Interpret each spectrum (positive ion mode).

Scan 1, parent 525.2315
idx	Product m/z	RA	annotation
1	277.1774	0.06	C15H26NaO3+
2	289.0525	0.10	C9H14NaO9+
3	437.1796	0.07
4	439.2303	0.07	C21H36NaO8+ (C3H2O3 lost)
5	463.2284	0.11
6	463.2952	0.06
7	481.2402	0.49	C23H38NaO9+ (CO2 lost)
8	489.2067	0.13
9	507.2187	0.28
10	525.2293	1.00	precursor
Annotation: Ion C24H38NaO11+, likely [M+Na]+ of C24H38O11; structure open. RT 329 s.

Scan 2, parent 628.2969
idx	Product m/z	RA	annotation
1	93.0701	0.44	C7H9+
2	107.0857	0.22	C8H11+
3	121.1012	1.00	C9H13+
4	149.0957	0.31	C10H13O+
5	167.1063	0.50	C10H15O2+
6	247.0958	0.14	C14H15O4+
7	265.1060	0.33
8	311.1490	0.38	C16H23O6+
9	337.6792	0.09
10	337.7126	0.09
Annotation: Ion C30H46NO13+, likely [M+NH4]+ of C30H42O13; structure open. RT 330 s.

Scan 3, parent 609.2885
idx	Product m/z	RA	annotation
1	245.0628	0.09	C8H14NaO7+
2	264.1236	0.11
3	287.0369	0.17	C9H12NaO9+
4	289.0525	1.00	C9H14NaO9+
5	301.0704	0.28	C16H13O6+
6	343.2227	0.34
7	345.2396	0.14	C20H34NaO3+
8	565.2976	0.22	C28H46NaO10+ (CO2 lost)
9	591.2796	0.28	C29H44NaO11+ (H2O lost)
10	609.2870	0.91	precursor
Annotation: Ion C29H46NaO12+, likely [M+Na]+ of C29H46O12; structure open. RT 331 s.

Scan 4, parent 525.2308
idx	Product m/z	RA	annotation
1	277.1760	0.07
2	287.0369	0.06	C9H12NaO9+
3	289.0528	0.21	C9H14NaO9+
4	347.2552	0.07	C20H36NaO3+
5	385.1817	0.08
6	463.2293	0.07	C23H36NaO8+ (CH2O3 lost)
7	481.2399	0.33	C23H38NaO9+ (CO2 lost)
8	493.3057	0.09
9	507.2203	0.16	C24H36NaO10+ (H2O lost)
10	525.2290	1.00	precursor
Annotation: Ion C24H38NaO11+, likely [M+Na]+ of C24H38O11; structure open. RT 331 s.

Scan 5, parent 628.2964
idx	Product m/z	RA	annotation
1	93.0701	0.34	C7H9+
2	107.0856	0.20	C8H11+
3	121.1012	1.00	C9H13+
4	149.0959	0.48	C10H13O+
5	167.1064	0.50	C10H15O2+
6	247.0960	0.16	C14H15O4+
7	265.1062	0.36
8	293.1399	0.16
9	311.1478	0.44
10	628.2891	0.08
Annotation: Ion C30H46NO13+, likely [M+NH4]+ of C30H42O13; structure open. RT 331 s.

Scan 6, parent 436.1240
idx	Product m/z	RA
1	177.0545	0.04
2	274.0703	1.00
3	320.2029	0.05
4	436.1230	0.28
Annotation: Not annotated. RT 332 s.

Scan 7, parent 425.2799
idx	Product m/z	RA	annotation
1	177.0544	0.16	C10H9O3+
2	178.1587	0.10	C12H20N+
3	248.1276	0.31	C14H18NO3+
4	425.2788	1.00	precursor
Annotation: Composition C26H37N2O3+; not identified further. RT 332 s.

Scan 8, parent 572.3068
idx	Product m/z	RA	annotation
1	85.0652	0.10	C5H9O+
2	93.0701	0.41	C7H9+
3	107.0857	0.16	C8H11+
4	121.1012	1.00	C9H13+
5	149.0959	0.40	C10H13O+
6	167.1064	0.62	C10H15O2+
7	191.1060	0.11	C12H15O2+
8	209.1169	0.22	C12H17O3+
9	227.1273	0.33	C12H19O4+
10	311.1483	0.38	C16H23O6+
Annotation: Ion C28H46NO11+, likely [M+NH4]+ of C28H42O11; structure open. RT 333 s.

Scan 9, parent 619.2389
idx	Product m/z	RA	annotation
1	93.0700	0.21	C7H9+
2	107.0864	0.06	C8H11+
3	109.0290	0.04	C6H5O2+
4	121.1012	0.43	C9H13+
5	127.0386	0.05	C6H7O3+
6	147.0438	1.00	C9H7O2+
7	149.0959	0.17	C10H13O+
8	177.0558	0.05	C10H9O3+
9	293.1393	0.06	C16H21O5+
10	309.0958	0.25
Annotation: Composition C31H39O13+; not identified further. RT 336 s.

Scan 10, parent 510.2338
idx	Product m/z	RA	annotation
1	93.0701	0.32	C7H9+
2	107.0856	0.12	C8H11+
3	119.0857	0.18	C9H11+
4	121.1011	1.00	C9H13+
5	127.0388	0.10	C6H7O3+
6	147.0436	0.13	C9H7O2+
7	149.0958	0.50	C10H13O+
8	167.1065	0.49	C10H15O2+
9	293.1387	0.17	C16H21O5+
10	311.1485	0.23	C16H23O6+
Annotation: Ion C25H36NO10+, likely [M+NH4]+ of C25H32O10; structure open. RT 337 s.

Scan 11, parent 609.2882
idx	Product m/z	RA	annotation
1	289.0523	0.59	C9H14NaO9+
2	301.0702	0.22	C16H13O6+
3	343.2236	0.30	C20H32NaO3+
4	345.2388	0.16
5	439.1570	0.21	C19H28NaO10+
6	547.2886	0.20	C28H44NaO9+ (CH2O3 lost)
7	565.2936	0.23
8	573.2657	0.12
9	591.2753	0.26
10	609.2872	1.00	precursor
Annotation: Ion C29H46NaO12+, likely [M+Na]+ of C29H46O12; structure open. RT 337 s.

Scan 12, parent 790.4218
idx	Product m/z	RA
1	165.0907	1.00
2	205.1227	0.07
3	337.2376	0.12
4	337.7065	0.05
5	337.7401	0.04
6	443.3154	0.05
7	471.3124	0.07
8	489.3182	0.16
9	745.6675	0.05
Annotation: Not annotated. RT 337 s.

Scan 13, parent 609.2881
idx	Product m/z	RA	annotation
1	289.0524	0.47	C9H14NaO9+
2	301.0705	0.28	C16H13O6+
3	343.2237	0.45	C20H32NaO3+
4	361.2329	0.12
5	395.1662	0.15
6	439.1573	0.37	C19H28NaO10+
7	565.2980	0.38	C28H46NaO10+ (CO2 lost)
8	573.2683	0.22
9	591.2766	0.17	C29H44NaO11+ (H2O lost)
10	609.2863	1.00	precursor
Annotation: Ion C29H46NaO12+, likely [M+Na]+ of C29H46O12; structure open. RT 338 s.

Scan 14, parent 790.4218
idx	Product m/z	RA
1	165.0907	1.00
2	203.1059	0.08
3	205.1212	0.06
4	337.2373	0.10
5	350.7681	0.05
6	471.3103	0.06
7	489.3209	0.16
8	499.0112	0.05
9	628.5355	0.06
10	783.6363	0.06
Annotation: Unassigned. RT 338 s.

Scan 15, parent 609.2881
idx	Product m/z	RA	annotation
1	289.0523	0.24
2	301.0696	0.32
3	343.2239	0.23	C20H32NaO3+
4	395.1685	0.20	C18H28NaO8+
5	439.1572	0.53	C19H28NaO10+
6	503.2230	0.12
7	565.2968	0.28
8	573.2659	0.25
9	591.2774	0.27	C29H44NaO11+ (H2O lost)
10	609.2861	1.00	precursor
Annotation: Ion C29H46NaO12+, likely [M+Na]+ of C29H46O12; structure open. RT 339 s.

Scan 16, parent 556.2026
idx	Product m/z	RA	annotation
1	97.0284	0.06	C5H5O2+
2	99.0079	0.06	C4H3O3+
3	109.0286	0.10	C6H5O2+
4	123.0440	0.15	C7H7O2+
5	127.0387	0.14	C6H7O3+
6	141.0543	0.55	C7H9O3+
7	145.0495	0.07	C6H9O4+
8	159.0649	1.00	C7H11O4+
9	219.0655	0.08	C12H11O4+
10	285.0972	0.09	C13H17O7+
Annotation: Ion C25H34NO13+, likely [M+NH4]+ of C25H30O13; structure open. RT 341 s.

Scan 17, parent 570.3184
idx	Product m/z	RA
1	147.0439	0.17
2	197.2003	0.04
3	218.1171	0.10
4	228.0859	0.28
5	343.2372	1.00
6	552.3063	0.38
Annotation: Unassigned. RT 341 s.

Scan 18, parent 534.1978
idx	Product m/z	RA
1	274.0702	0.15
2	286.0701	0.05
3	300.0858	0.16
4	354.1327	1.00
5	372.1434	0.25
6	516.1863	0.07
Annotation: No annotation. RT 341 s.

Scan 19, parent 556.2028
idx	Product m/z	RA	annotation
1	85.0287	0.08	C4H5O2+
2	97.0286	0.11	C5H5O2+
3	109.0281	0.08	C6H5O2+
4	123.0441	0.15	C7H7O2+
5	127.0390	0.12	C6H7O3+
6	141.0542	0.61	C7H9O3+
7	159.0650	1.00	C7H11O4+
8	219.0644	0.08
9	273.1492	0.08	C17H21O3+
10	285.0952	0.10
Annotation: Ion C25H34NO13+, likely [M+NH4]+ of C25H30O13; structure open. RT 342 s.

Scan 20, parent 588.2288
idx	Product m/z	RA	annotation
1	57.0706	0.09	C4H9+
2	87.0808	1.00	C5H11O+
3	97.0287	0.07	C5H5O2+
4	109.0285	0.10	C6H5O2+
5	127.0389	0.27	C6H7O3+
6	145.0491	0.12	C6H9O4+
7	213.0392	0.26	C9H9O6+
8	219.0644	0.16	C12H11O4+
9	231.0494	0.89	C9H11O7+
10	249.0593	0.15
Annotation: Ion C26H38NO14+, likely [M+NH4]+ of C26H34O14; structure open. RT 342 s.

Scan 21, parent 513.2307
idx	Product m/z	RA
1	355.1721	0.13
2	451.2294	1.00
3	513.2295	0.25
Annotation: Unknown. RT 342 s.

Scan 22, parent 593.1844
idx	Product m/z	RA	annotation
1	191.0683	0.05	C9H12NaO3+
2	259.0569	0.19
3	281.0992	0.10	C12H18NaO6+
4	337.6750	0.08
5	337.7122	0.11
6	337.7460	0.10
7	421.1124	0.08
8	517.1683	1.00	C24H30NaO11+ (C2H4O3 lost)
9	593.1771	0.40
Annotation: Composition C26H34NaO14+; not identified further. RT 343 s.

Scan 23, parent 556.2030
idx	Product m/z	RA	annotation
1	97.0287	0.12	C5H5O2+
2	99.0081	0.05	C4H3O3+
3	109.0285	0.08	C6H5O2+
4	123.0439	0.14	C7H7O2+
5	127.0388	0.12	C6H7O3+
6	141.0545	0.50	C7H9O3+
7	159.0648	1.00	C7H11O4+
8	177.0542	0.06	C10H9O3+
9	219.0645	0.10	C12H11O4+
10	285.0968	0.07	C13H17O7+
Annotation: Ion C25H34NO13+, likely [M+NH4]+ of C25H30O13; structure open. RT 344 s.

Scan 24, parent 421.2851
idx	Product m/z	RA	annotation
1	147.0439	0.11	C9H7O2+
2	204.1743	0.09	C14H22N+
3	218.1171	0.28	C13H16NO2+
4	421.2839	1.00	precursor
Annotation: Composition C27H37N2O2+; not identified further. RT 344 s.

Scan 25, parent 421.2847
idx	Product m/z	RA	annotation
1	147.0437	0.10	C9H7O2+
2	204.1746	0.10	C14H22N+
3	218.0971	0.02	C16H12N+
4	218.1171	0.27	C13H16NO2+
5	342.7350	0.01
6	421.2838	1.00	precursor
Annotation: Composition C27H37N2O2+; not identified further. RT 346 s.

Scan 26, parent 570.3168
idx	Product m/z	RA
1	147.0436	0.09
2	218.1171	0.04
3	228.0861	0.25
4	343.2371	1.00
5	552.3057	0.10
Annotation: Unknown. RT 346 s.

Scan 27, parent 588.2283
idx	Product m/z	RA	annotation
1	57.0705	0.07	C4H9+
2	87.0808	1.00	C5H11O+
3	127.0388	0.24	C6H7O3+
4	145.0489	0.09	C6H9O4+
5	149.0956	0.07	C10H13O+
6	177.0546	0.07	C10H9O3+
7	213.0385	0.22
8	219.0648	0.14	C12H11O4+
9	231.0495	0.58	C9H11O7+
10	249.0604	0.14	C9H13O8+
Annotation: Ion C26H38NO14+, likely [M+NH4]+ of C26H34O14; structure open. RT 346 s.

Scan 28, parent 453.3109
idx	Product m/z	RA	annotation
1	177.0544	0.09	C10H9O3+
2	248.1276	0.19	C14H18NO3+
3	341.1852	0.61	C20H25N2O3+
4	383.2325	0.09	C23H31N2O3+ (C5H10 lost)
5	453.3102	1.00	precursor
Annotation: Ion formula probably C28H41N2O3+. RT 347 s.

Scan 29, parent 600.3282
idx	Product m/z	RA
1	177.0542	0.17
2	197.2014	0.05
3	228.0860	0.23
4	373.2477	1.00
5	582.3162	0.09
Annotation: Unassigned. RT 347 s.

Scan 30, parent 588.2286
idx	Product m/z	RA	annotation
1	57.0706	0.11	C4H9+
2	87.0808	1.00	C5H11O+
3	127.0390	0.28	C6H7O3+
4	145.0495	0.10	C6H9O4+
5	213.0392	0.20	C9H9O6+
6	219.0649	0.16	C12H11O4+
7	231.0495	0.64	C9H11O7+
8	249.0597	0.17
9	261.0758	0.07	C14H13O5+
10	303.1066	0.07
Annotation: Ion C26H38NO14+, likely [M+NH4]+ of C26H34O14; structure open. RT 347 s.

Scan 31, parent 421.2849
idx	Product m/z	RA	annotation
1	147.0438	0.29	C9H7O2+
2	204.1744	0.17	C14H22N+
3	218.1171	0.58	C13H16NO2+
4	421.2840	1.00	precursor
Annotation: Composition C27H37N2O2+; not identified further. RT 347 s.

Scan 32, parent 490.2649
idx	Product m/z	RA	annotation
1	93.0700	0.34	C7H9+
2	107.0856	0.43	C8H11+
3	109.0286	0.10	C6H5O2+
4	123.0439	0.11	C7H7O2+
5	127.0391	0.21	C6H7O3+
6	135.1167	0.67	C10H15+
7	141.0543	0.57	C7H9O3+
8	159.0647	1.00	C7H11O4+
9	285.0960	0.12
10	337.6758	0.13
Annotation: Ion C23H40NO10+, likely [M+NH4]+ of C23H36O10; structure open. RT 348 s.

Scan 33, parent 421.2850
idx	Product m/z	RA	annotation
1	147.0438	0.29	C9H7O2+
2	204.1743	0.17	C14H22N+
3	218.1171	0.60	C13H16NO2+
4	421.2839	1.00	precursor
Annotation: Composition C27H37N2O2+; not identified further. RT 349 s.

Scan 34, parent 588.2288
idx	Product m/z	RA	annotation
1	57.0706	0.06	C4H9+
2	87.0808	1.00	C5H11O+
3	109.0285	0.06	C6H5O2+
4	127.0388	0.24	C6H7O3+
5	145.0495	0.08	C6H9O4+
6	213.0387	0.20	C9H9O6+
7	219.0648	0.10	C12H11O4+
8	231.0493	0.59	C9H11O7+
9	249.0598	0.14	C9H13O8+
10	303.1072	0.04	C13H19O8+
Annotation: Ion C26H38NO14+, likely [M+NH4]+ of C26H34O14; structure open. RT 349 s.

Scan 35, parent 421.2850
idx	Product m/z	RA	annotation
1	147.0438	0.29	C9H7O2+
2	204.1743	0.17	C14H22N+
3	218.1171	0.56	C13H16NO2+
4	421.2840	1.00	precursor
Annotation: Composition C27H37N2O2+; not identified further. RT 350 s.

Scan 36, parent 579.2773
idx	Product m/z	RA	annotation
1	201.0362	0.18	C6H10NaO6+
2	203.0521	0.08	C6H12NaO6+
3	337.7317	0.09
4	341.0829	0.29
5	343.0984	0.20
6	421.2188	0.22	C21H34NaO7+
7	439.2305	0.47	C21H36NaO8+
8	543.2531	0.12
9	561.2680	0.34	C28H42NaO10+ (H2O lost)
10	579.2769	1.00	precursor
Annotation: Ion C28H44NaO11+, likely [M+Na]+ of C28H44O11; structure open. RT 351 s.

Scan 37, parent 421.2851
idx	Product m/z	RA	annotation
1	147.0438	0.37	C9H7O2+
2	204.1743	0.16	C14H22N+
3	218.1171	0.72	C13H16NO2+
4	421.2839	1.00	precursor
Annotation: Composition C27H37N2O2+; not identified further. RT 352 s.

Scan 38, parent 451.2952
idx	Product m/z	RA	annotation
1	177.0543	0.37	C10H9O3+
2	204.1743	0.15	C14H22N+
3	248.1276	0.65	C14H18NO3+
4	367.2008	0.05	C22H27N2O3+ (C6H12 lost)
5	451.2944	1.00	precursor
Annotation: Ion formula probably C28H39N2O3+. RT 352 s.

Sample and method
Sample origin: Citrus limonia
Acquired on: Orbitrap Fusion
Study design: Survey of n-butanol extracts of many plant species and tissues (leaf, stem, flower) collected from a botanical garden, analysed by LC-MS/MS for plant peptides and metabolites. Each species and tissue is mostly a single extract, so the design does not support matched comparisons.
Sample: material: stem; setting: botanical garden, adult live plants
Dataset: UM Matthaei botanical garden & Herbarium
